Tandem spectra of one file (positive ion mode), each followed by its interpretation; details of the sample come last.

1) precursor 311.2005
> 67.0550 [19] "C5H7+"
> 69.0707 [13] "C5H9+"
> 79.0549 [17] "C6H7+"
> 81.0706 [22] "C6H9+"
> 83.0500 [13] "C5H7O+"
> 91.0547 [17] "C7H7+"
> 93.0705 [25] "C7H9+"
> 95.0861 [15] "C7H11+"
> 105.0703 [22] "C8H9+"
> 107.0860 [34] "C8H11+"
> 109.1017 [31] "C8H13+"
> 119.0858 [30] "C9H11+"
> 121.1014 [24] "C9H13+"
> 125.0964 [35] "C8H13O+"
> 133.1015 [24] "C10H13+"
> 143.0859 [15] "C11H11+"
> 147.0807 [17] "C10H11O+"
> 157.1013 [17] "C12H13+"
> 159.1173 [14] "C12H15+"
> 169.1015 [22] "C13H13+"
> 197.1327 [46] "C15H17+"
> 209.1174 [34]
> 225.1273 [55] "C16H17O+ (loss of C5H10O)"
> 237.1093 [29]
> 265.1953 [18] "C20H25+ (loss of CH2O2)"
> 283.2054 [19]
> 293.1894 [40]
> 311.2005 [100] "precursor"
-> The ion is C21H27O2+. CE 27.5.

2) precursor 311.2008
> 55.0551 [7] "C4H7+"
> 67.0551 [18] "C5H7+"
> 69.0707 [8] "C5H9+"
> 79.0550 [8] "C6H7+"
> 81.0706 [8] "C6H9+"
> 83.0499 [6] "C5H7O+"
> 91.0549 [6] "C7H7+"
> 93.0705 [7] "C7H9+"
> 105.0707 [7] "C8H9+"
> 109.1016 [13] "C8H13+"
> 119.0859 [7] "C9H11+"
> 133.0650 [20] "C9H9O+"
> 173.0959 [7] "C12H13O+"
> 183.1162 [6]
> 197.0964 [8] "C14H13O+"
> 199.1120 [11] "C14H15O+"
> 201.1277 [6] "C14H17O+"
> 211.1124 [6] "C15H15O+"
> 213.1274 [7] "C15H17O+ (loss of C6H10O)"
> 215.1068 [9] "C14H15O2+ (loss of C7H12)"
> 225.1275 [9] "C16H17O+ (loss of C5H10O)"
> 227.1432 [15] "C16H19O+ (loss of C5H8O)"
> 229.1225 [19] "C15H17O2+ (loss of C6H10)"
> 241.1595 [8] "C17H21O+ (loss of C4H6O)"
> 255.1384 [29] "C17H19O2+ (loss of C4H8)"
> 269.1532 [10]
> 283.2059 [12] "C20H27O+ (loss of CO)"
> 311.2007 [100] "precursor"
-> The ion is C21H27O2+. CE 27.5.

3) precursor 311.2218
> 55.0552 [44] "C4H7+"
> 67.0551 [75] "C5H7+"
> 69.0344 [33] "C4H5O+"
> 69.0707 [34] "C5H9+"
> 79.0551 [53] "C6H7+"
> 81.0706 [100] "C6H9+"
> 83.0499 [21] "C5H7O+"
> 83.0861 [23] "C6H11+"
> 91.0549 [59] "C7H7+"
> 93.0705 [56] "C7H9+"
> 95.0497 [29] "C6H7O+"
> 95.0861 [48] "C7H11+"
> 97.0651 [32] "C6H9O+"
> 105.0705 [43] "C8H9+"
> 107.0860 [36] "C8H11+"
> 109.1016 [28] "C8H13+"
> 117.0704 [31] "C9H9+"
> 119.0857 [48] "C9H11+"
> 121.1015 [21] "C9H13+"
> 129.0700 [18] "C10H9+"
> 131.0856 [30] "C10H11+"
> 133.1015 [30] "C10H13+"
> 145.1014 [29] "C11H13+"
> 159.1166 [19] "C12H15+"
> 243.1018 [21]
> 257.1905 [20] "C18H25O+ (loss of 3 H2O)"
> 275.2006 [83] "C18H27O2+ (loss of 2 H2O)"
> 293.2108 [19]
-> The ion is C18H31O4+. Likely class: Fatty Acyls. CE 27.5.

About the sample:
Source given for the study: Helianthus annuus
MS platform: Q Exactive
Study: Reference metabolome of Helianthus annuus, several tissues, redundant spectra removed
